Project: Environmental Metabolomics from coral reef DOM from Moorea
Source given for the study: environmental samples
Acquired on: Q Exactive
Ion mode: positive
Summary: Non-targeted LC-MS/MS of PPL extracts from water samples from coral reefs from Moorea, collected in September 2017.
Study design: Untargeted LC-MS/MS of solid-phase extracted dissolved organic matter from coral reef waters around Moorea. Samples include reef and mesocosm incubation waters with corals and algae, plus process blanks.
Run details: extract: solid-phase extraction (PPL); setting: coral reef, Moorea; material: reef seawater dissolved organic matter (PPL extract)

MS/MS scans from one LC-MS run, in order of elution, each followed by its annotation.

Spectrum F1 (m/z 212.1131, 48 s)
198.0011 : 70
189.0006 : 499
174.9851 : 207
163.0603 : 418 (C6H11O5+ (CH7NO lost))
145.0497 : 670 (C6H9O4+ (CH9NO2 lost))
127.0391 : 537 (C6H7O3+ (CH11NO3 lost))
113.9634 : 56
109.0283 : 47 (C6H5O2+ (CH13NO4 lost))
99.0440 : 72 (C5H7O2+ (C2H11NO4 lost))
97.0285 : 328 (C5H5O2+ (C2H13NO4 lost))
91.0391 : 564 (C3H7O3+ (C4H11NO3 lost))
85.0286 : 999 (C4H5O2+ (C3H13NO4 lost))
Interpretation: Likely formula C7H14O6 ([M+NH4]+, ion C7H18NO6+). Class: Organooxygen compounds. Estimated probability 0.97.
Structure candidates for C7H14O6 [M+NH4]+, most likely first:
- Methyl beta-galactoside, COC1OC(CO)C(O)C(O)C1O 0.50
- 1-(5-hydroxy-4-methoxy-1,3-dioxan-2-yl)ethane-1,2-diol, COC1OC(C(O)CO)OCC1O 0.11
- not listed 0.39

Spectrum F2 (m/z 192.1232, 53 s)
192.1227 : 451 (precursor)
174.9525 : 62
174.1130 : 133 (C8H16NO3+ (H2O lost))
174.0898 : 57
160.0970 : 885 (C7H14NO3+ (CH4O lost))
146.0961 : 53
146.0812 : 73 (C6H12NO3+ (C2H6O lost))
146.0603 : 45
143.0700 : 63 (C7H11O3+ (CH7NO lost))
142.0864 : 242 (C7H12NO2+ (CH6O2 lost))
133.0319 : 180
128.0706 : 237 (C6H10NO2+ (C2H8O2 lost))
124.0757 : 52 (C7H10NO+ (CH8O3 lost))
119.0492 : 836
118.0863 : 999 (C5H12NO2+ (C3H6O2 lost))
116.0707 : 93 (C5H10NO2+ (C3H8O2 lost))
114.0915 : 137 (C6H12NO+ (C2H6O3 lost))
113.0598 : 46 (C6H9O2+ (C2H9NO2 lost))
112.0757 : 94 (C6H10NO+ (C2H8O3 lost))
110.0601 : 75 (C6H8NO+ (C2H10O3 lost))
102.0550 : 125 (C4H8NO2+ (C4H10O2 lost))
101.0836 : 57
101.0598 : 108 (C5H9O2+ (C3H9NO2 lost))
100.0757 : 206 (C5H10NO+ (C3H8O3 lost))
99.0441 : 50 (C5H7O2+ (C3H11NO2 lost))
98.0601 : 496 (C5H8NO+ (C3H10O3 lost))
97.0648 : 98 (C6H9O+ (C2H9NO3 lost))
88.0758 : 74 (C4H10NO+ (C4H8O3 lost))
87.0443 : 48 (C4H7O2+ (C4H11NO2 lost))
86.0967 : 46 (C5H12N+ (C3H6O4 lost))
86.0602 : 199 (C4H8NO+ (C4H10O3 lost))
85.0285 : 140 (C4H5O2+ (C4H13NO2 lost))
84.0810 : 48 (C5H10N+ (C3H8O4 lost))
84.0446 : 818 (C4H6NO+ (C4H12O3 lost))
83.0493 : 51 (C5H7O+ (C3H11NO3 lost))
82.0652 : 49 (C5H8N+ (C3H10O4 lost))
Interpretation: Composition C8H18NO4+; not identified further. Class: Organooxygen compounds. Estimated probability 1.00.

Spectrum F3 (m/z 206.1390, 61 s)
206.1387 : 999 (precursor)
188.1072 : 66
184.9857 : 29
183.0064 : 127
174.1126 : 157 (C8H16NO3+ (CH4O lost))
174.0768 : 40
160.1120 : 56
156.0656 : 141
147.0653 : 83 (C6H11O4+ (C3H9N lost))
147.0476 : 67
146.0605 : 43
144.0739 : 24
142.0865 : 72 (C7H12NO2+ (C2H8O2 lost))
132.1017 : 26 (C6H14NO2+ (C3H6O2 lost))
126.0550 : 26 (C6H8NO2+ (C3H12O2 lost))
118.0863 : 166 (C5H12NO2+ (C4H8O2 lost))
116.0706 : 43 (C5H10NO2+ (C4H10O2 lost))
116.0424 : 32
115.0390 : 25
114.0552 : 111
113.0598 : 40 (C6H9O2+ (C3H11NO2 lost))
112.0758 : 57 (C6H10NO+ (C3H10O3 lost))
112.0474 : 42
111.0441 : 54 (C6H7O2+ (C3H13NO2 lost))
99.0441 : 112 (C5H7O2+ (C4H13NO2 lost))
98.0602 : 145 (C5H8NO+ (C4H12O3 lost))
97.0648 : 32 (C6H9O+ (C3H11NO3 lost))
97.0286 : 41 (C5H5O2+ (C4H15NO2 lost))
88.0758 : 41 (C4H10NO+ (C5H10O3 lost))
87.0442 : 51 (C4H7O2+ (C5H13NO2 lost))
86.0602 : 42 (C4H8NO+ (C5H12O3 lost))
85.0286 : 24 (C4H5O2+ (C5H15NO2 lost))
84.0809 : 34 (C5H10N+ (C4H10O4 lost))
84.0446 : 28 (C4H6NO+ (C5H14O3 lost))
83.0493 : 31 (C5H7O+ (C4H13NO3 lost))
75.0443 : 128 (C3H7O2+ (C6H13NO2 lost))
Interpretation: Composition C9H20NO4+; not identified further. Estimated probability 0.98.

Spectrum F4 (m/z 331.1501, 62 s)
331.1500 : 999 (precursor)
284.1365 : 47
271.1289 : 546 (C12H19N2O5+ (C2H4O2 lost))
257.1132 : 28 (C11H17N2O5+ (C3H6O2 lost))
256.1052 : 160 (C11H16N2O5+•)
253.1184 : 31 (C12H17N2O4+ (C2H6O3 lost))
252.1104 : 53
238.0953 : 59 (C11H14N2O4+•)
225.1238 : 61 (C11H17N2O3+ (C3H6O4 lost))
212.1158 : 100 (C10H16N2O3+•)
211.1079 : 236 (C10H15N2O3+ (C4H8O4 lost))
210.1000 : 22
198.1060 : 42
197.0924 : 171 (C9H13N2O3+ (C5H10O4 lost))
129.1024 : 53 (C6H13N2O+)
88.0217 : 54
86.0967 : 38 (C5H12N+)
84.0810 : 55 (C5H10N+)
Interpretation: Likely formula C14H22N2O7 ([M+H]+, ion C14H23N2O7+). Estimated probability 0.97.

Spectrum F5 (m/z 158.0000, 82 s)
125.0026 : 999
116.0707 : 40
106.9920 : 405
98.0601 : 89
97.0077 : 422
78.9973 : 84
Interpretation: No confident match or formula.

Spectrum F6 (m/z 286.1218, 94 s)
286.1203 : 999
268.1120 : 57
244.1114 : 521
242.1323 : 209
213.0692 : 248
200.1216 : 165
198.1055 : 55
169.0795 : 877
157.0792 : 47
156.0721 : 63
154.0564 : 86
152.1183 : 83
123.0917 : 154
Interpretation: No confident match or formula.

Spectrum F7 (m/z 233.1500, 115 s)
216.1384 : 105
215.1398 : 246 (C10H19N2O3+ (H2O lost))
215.1184 : 226
205.0385 : 63
189.1384 : 278
187.1443 : 741 (C9H19N2O2+ (CH2O2 lost))
187.1232 : 736
174.0846 : 96
173.0962 : 105
172.0989 : 86
171.1019 : 153 (C9H15O3+ (CH6N2O lost))
169.1338 : 90 (C9H17N2O+ (CH2O2 + H2O lost))
169.0428 : 134
153.0907 : 140 (C9H13O2+ (CH8N2O2 lost))
143.1179 : 69 (C7H15N2O+ (C3H6O3 lost))
141.0471 : 132
139.0756 : 113 (C8H11O2+ (C2H10N2O2 lost))
132.1019 : 999 (C6H14NO2+ (C4H7NO2 lost))
129.0545 : 69 (C6H9O3+ (C4H12N2O lost))
125.0961 : 111 (C8H13O+ (C2H8N2O3 lost))
111.0802 : 115 (C7H11O+ (C3H10N2O3 lost))
111.0441 : 143 (C6H7O2+ (C4H14N2O2 lost))
107.0857 : 112 (C8H11+ (C2H10N2O4 lost))
101.0706 : 118 (C4H9N2O+ (C6H12O3 lost))
101.0598 : 104 (C5H9O2+ (C5H12N2O2 lost))
100.0474 : 78
99.0441 : 138 (C5H7O2+ (C5H14N2O2 lost))
97.0648 : 66 (C6H9O+ (C4H12N2O3 lost))
93.0699 : 100 (C7H9+ (C3H12N2O4 lost))
86.0965 : 858 (C5H12N+ (C5H9NO4 lost))
86.0317 : 180
85.0285 : 266 (C4H5O2+ (C6H16N2O2 lost))
84.0808 : 67 (C5H10N+ (C5H11NO4 lost))
84.0445 : 138 (C4H6NO+ (C6H15NO3 lost))
83.0856 : 83 (C6H11+ (C4H10N2O4 lost))
83.0491 : 77 (C5H7O+ (C5H14N2O3 lost))
Interpretation: Likely formula C10H20N2O4 ([M+H]+, ion C10H21N2O4+). Class: Carboxylic acids and derivatives. Estimated probability 0.97.
Structure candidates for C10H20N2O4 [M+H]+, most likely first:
- Threonylleucine, CC(C)CC(NC(=O)C(N)C(C)O)C(=O)O 0.16
- Thr-Ile, CCC(C)C(NC(=O)C(N)C(C)O)C(=O)O 0.05
- not listed 0.79

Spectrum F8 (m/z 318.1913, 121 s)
318.1910 : 999 (precursor)
300.1331 : 33
259.1177 : 89 (C12H19O6+ (C3H9N lost))
201.1233 : 49
179.1180 : 39
157.0861 : 219 (C8H13O3+ (C7H15NO3 lost))
145.0494 : 28 (C6H9O4+ (C9H19NO2 lost))
144.1022 : 57 (C7H14NO2+ (C8H14O4 lost))
139.0754 : 152 (C8H11O2+ (C7H17NO4 lost))
115.0754 : 676 (C6H11O2+)
113.0709 : 36
113.0597 : 28 (C6H9O2+)
97.0649 : 363 (C6H9O+)
86.0966 : 58 (C5H12N+)
85.0285 : 236 (C4H5O2+)
84.0809 : 35 (C5H10N+)
Interpretation: Composition C15H28NO6+; not identified further. Estimated probability 0.99.

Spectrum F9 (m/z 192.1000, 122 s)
192.1020 : 689 (precursor)
174.9527 : 44
174.1275 : 105
174.0914 : 138 (C11H12NO+ (H2O lost))
146.0965 : 999 (C10H12N+ (CH2O2 lost))
120.0808 : 118 (C8H10N+ (C3H4O2 lost))
119.0728 : 89
119.0493 : 626 (C8H7O+ (C3H7NO lost))
118.0649 : 46 (C8H8N+ (C3H6O2 lost))
105.0698 : 101 (C8H9+ (C3H5NO2 lost))
100.0754 : 41 (C5H10NO+ (C6H4O lost))
Interpretation: Composition C11H14NO2+; not identified further. Estimated probability 0.92.

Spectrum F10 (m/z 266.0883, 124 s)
266.0879 : 999 (precursor)
249.1238 : 29
248.1652 : 53
248.1294 : 51
248.0932 : 44
248.0764 : 93
222.1115 : 25
220.0818 : 117
216.0517 : 35 (C9H6N5O2+ (CH6O2 lost))
206.1177 : 45
206.0672 : 418 (C8H8N5O2+ (C2H4O2 lost))
204.1015 : 28
199.0594 : 26
188.0568 : 434 (C8H6N5O+ (C2H6O3 lost))
164.1435 : 32
162.0776 : 562 (C7H8N5+ (C3H4O4 lost))
150.0776 : 145 (C6H8N5+ (C4H4O4 lost))
136.0619 : 393 (C5H6N5+ (C5H6O4 lost))
129.1017 : 29
127.0390 : 102 (C6H7O3+ (C4H5N5O lost))
113.0234 : 71 (C5H5O3+ (C5H7N5O lost))
111.0440 : 24 (C6H7O2+ (C4H5N5O2 lost))
86.0966 : 27
84.0810 : 37
Interpretation: Likely formula C10H11N5O4 ([M+H]+, ion C10H12N5O4+). Class: Carboxylic acids and derivatives. Estimated probability 0.90.

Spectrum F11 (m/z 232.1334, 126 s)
232.1335 : 999 (precursor)
214.1242 : 18
196.0965 : 13
186.9576 : 21
186.1279 : 29 (C13H16N+ (CH2O2 lost))
182.0813 : 12
173.0811 : 55
168.0657 : 15
155.0701 : 13
152.0701 : 14 (C8H10NO2+ (C6H8 lost))
140.0706 : 145 (C7H10NO2+ (C7H8 lost))
138.0549 : 20 (C7H8NO2+ (C7H10 lost))
128.0705 : 12 (C6H10NO2+ (C8H8 lost))
126.0550 : 33 (C6H8NO2+ (C8H10 lost))
112.0757 : 14 (C6H10NO+ (C8H8O lost))
111.0442 : 13 (C6H7O2+ (C8H11N lost))
110.0601 : 11 (C6H8NO+ (C8H10O lost))
99.0441 : 95 (C5H7O2+ (C9H11N lost))
98.0601 : 92 (C5H8NO+ (C9H10O lost))
87.0999 : 32
86.0965 : 45 (C5H12N+ (C9H6O2 lost))
85.0286 : 261 (C4H5O2+ (C10H13N lost))
84.0445 : 20 (C4H6NO+ (C10H12O lost))
Interpretation: Composition C14H18NO2+; not identified further. Estimated probability 0.97.

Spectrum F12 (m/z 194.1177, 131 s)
194.1177 : 999 (precursor)
176.1070 : 161 (C11H14NO+ (H2O lost))
148.1122 : 854 (C10H14N+ (CH2O2 lost))
135.0441 : 91 (C8H7O2+ (C3H9N lost))
131.0493 : 59 (C9H7O+ (C2H9NO lost))
107.0492 : 39 (C7H7O+ (C4H9NO lost))
80.0497 : 42
Interpretation: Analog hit: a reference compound | CCNC(Cc1ccc(O)c(O)c1)C(=O)O | [M+H]+ | delta -31.9898 | -O2. That gives C11H15NO2 ([M+H]+). Most simply two oxygens fewer, position undetermined. The link is tentative.

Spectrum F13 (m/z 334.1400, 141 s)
316.1279 : 176
299.1051 : 72
298.1183 : 303 (C16H16N3O3+ (2 H2O lost))
271.1067 : 101
241.0816 : 76 (C10H13N2O5+ (C6H7N lost))
201.0656 : 178 (C11H9N2O2+ (C5H11NO3 lost))
191.0818 : 120 (C10H11N2O2+ (C6H9NO3 lost))
183.0553 : 136 (C11H7N2O+ (C5H13NO4 lost))
174.0556 : 42 (C10H8NO2+ (C6H12N2O3 lost))
173.0711 : 141 (C10H9N2O+ (C6H11NO4 lost))
171.0766 : 999 (C7H11N2O3+ (C9H9NO2 lost))
158.0600 : 54 (C10H8NO+ (C6H12N2O4 lost))
157.0762 : 180 (C10H9N2+ (C6H11NO5 lost))
148.0391 : 64 (C8H6NO2+ (C8H14N2O3 lost))
146.0601 : 87 (C9H8NO+ (C7H12N2O4 lost))
126.0550 : 45 (C6H8NO2+)
125.0710 : 694 (C6H9N2O+)
116.0707 : 217 (C5H10NO2+)
114.0550 : 135 (C5H8NO2+)
94.0653 : 49 (C6H8N+)
86.0966 : 63 (C5H12N+)
85.0285 : 72 (C4H5O2+)
84.0810 : 55 (C5H10N+)
Interpretation: Composition C16H20N3O5+; not identified further. Class: Carboxylic acids and derivatives. Estimated probability 1.00.

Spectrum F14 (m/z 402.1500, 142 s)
402.1479 : 134 (precursor)
384.1419 : 41
367.1026 : 55
356.1455 : 90 (C15H22N3O7+ (CH2O2 lost))
349.0914 : 41
342.1306 : 61 (C14H20N3O7+ (C2H4O2 lost))
339.1155 : 77
273.1079 : 313 (C11H17N2O6+ (C5H7NO3 lost))
259.0924 : 257 (C10H15N2O6+ (C6H9NO3 lost))
255.0975 : 358 (C11H15N2O5+ (C5H9NO4 lost))
241.0822 : 236 (C10H13N2O5+ (C6H11NO4 lost))
228.0866 : 111 (C10H14NO5+ (C6H10N2O4 lost))
227.1028 : 100 (C10H15N2O4+ (C6H9NO5 lost))
214.0710 : 55 (C9H12NO5+ (C7H12N2O4 lost))
213.0872 : 176 (C9H13N2O4+ (C7H11NO5 lost))
210.0761 : 73 (C10H12NO4+ (C6H12N2O5 lost))
209.0920 : 63 (C10H13N2O3+ (C6H11NO6 lost))
196.0605 : 144 (C9H10NO4+)
195.0766 : 195 (C9H11N2O3+)
182.0813 : 184 (C9H12NO3+)
168.0656 : 281 (C8H10NO3+)
155.0703 : 63 (C8H11O3+)
150.0551 : 136 (C8H8NO2+)
144.0656 : 999 (C6H10NO3+)
130.0499 : 679 (C5H8NO3+)
122.0600 : 82 (C7H8NO+)
116.0707 : 68 (C5H10NO2+)
102.0550 : 310 (C4H8NO2+)
86.0965 : 48 (C5H12N+)
84.0445 : 911 (C4H6NO+)
Interpretation: Composition C16H24N3O9+; not identified further. Class: Carboxylic acids and derivatives. Estimated probability 0.97.

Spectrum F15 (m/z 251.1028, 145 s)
251.1029 : 82 (precursor)
233.1291 : 58
146.0601 : 999 (C9H8NO+ (C3H7NO3 lost))
88.0394 : 236 (C3H6NO2+ (C9H9NO2 lost))
Interpretation: Likely formula C12H14N2O4 ([M+H]+, ion C12H15N2O4+). Estimated probability 0.80.
Structure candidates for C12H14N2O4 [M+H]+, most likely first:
- COC(=O)C(N)CC1(O)C(=O)Nc2ccccc21 (in silico) 0.10
- not listed 0.90

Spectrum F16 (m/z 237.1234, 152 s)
237.1242 : 437 (precursor)
219.1501 : 58
219.1146 : 76
205.0978 : 40 (C11H13N2O2+ (CH4O lost))
191.1186 : 70 (C11H15N2O+ (CH2O2 lost))
172.8421 : 240
166.0864 : 999 (C9H12NO2+ (C3H5NO lost))
160.0684 : 46
121.0761 : 83 (C7H9N2+ (C5H8O3 lost))
120.0809 : 887 (C8H10N+ (C4H7NO3 lost))
Interpretation: Likely formula C12H16N2O3 ([M+H]+, ion C12H17N2O3+). Class: Carboxylic acids and derivatives. Estimated probability 0.96.
Structure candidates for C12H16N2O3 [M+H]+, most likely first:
- Ala-phe, CC(N)C(=O)NC(Cc1ccccc1)C(=O)O 0.29
- not listed 0.71

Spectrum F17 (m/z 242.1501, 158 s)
242.1501 : 999 (precursor)
225.1244 : 50 (C11H17N2O3+ (NH3 lost))
224.1646 : 54
200.1282 : 809 (C10H18NO3+ (CH2N2 lost))
182.1177 : 239 (C10H16NO2+ (CH4N2O lost))
164.1071 : 148 (C10H14NO+ (CH6N2O2 lost))
144.0890 : 40
91.0543 : 36 (C7H7+ (C4H13N3O3 lost))
86.0965 : 37 (C5H12N+ (C6H8N2O3 lost))
80.0496 : 37 (C5H6N+ (C6H14N2O3 lost))
Interpretation: Likely formula C11H19N3O3 ([M+H]+, ion C11H20N3O3+). Estimated probability 0.94.
Structure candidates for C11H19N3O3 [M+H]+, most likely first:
- CC1(O)CC2CNC(=N)NC2(C)C(=O)CC1O 0.11
- CC12CC3CNC(=N)NC3(C)C(O)(CC1O)O2 0.09
- not listed 0.80

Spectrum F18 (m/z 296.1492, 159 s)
296.1504 : 570 (precursor)
237.0759 : 109 (C12H13O5+ (C3H9N lost))
107.0492 : 106 (C7H7O+ (C8H15NO4 lost))
86.0966 : 55 (C5H12N+)
85.0286 : 999 (C4H5O2+)
Interpretation: Composition C15H22NO5+; not identified further. Class: Fatty Acyls. Estimated probability 1.00.
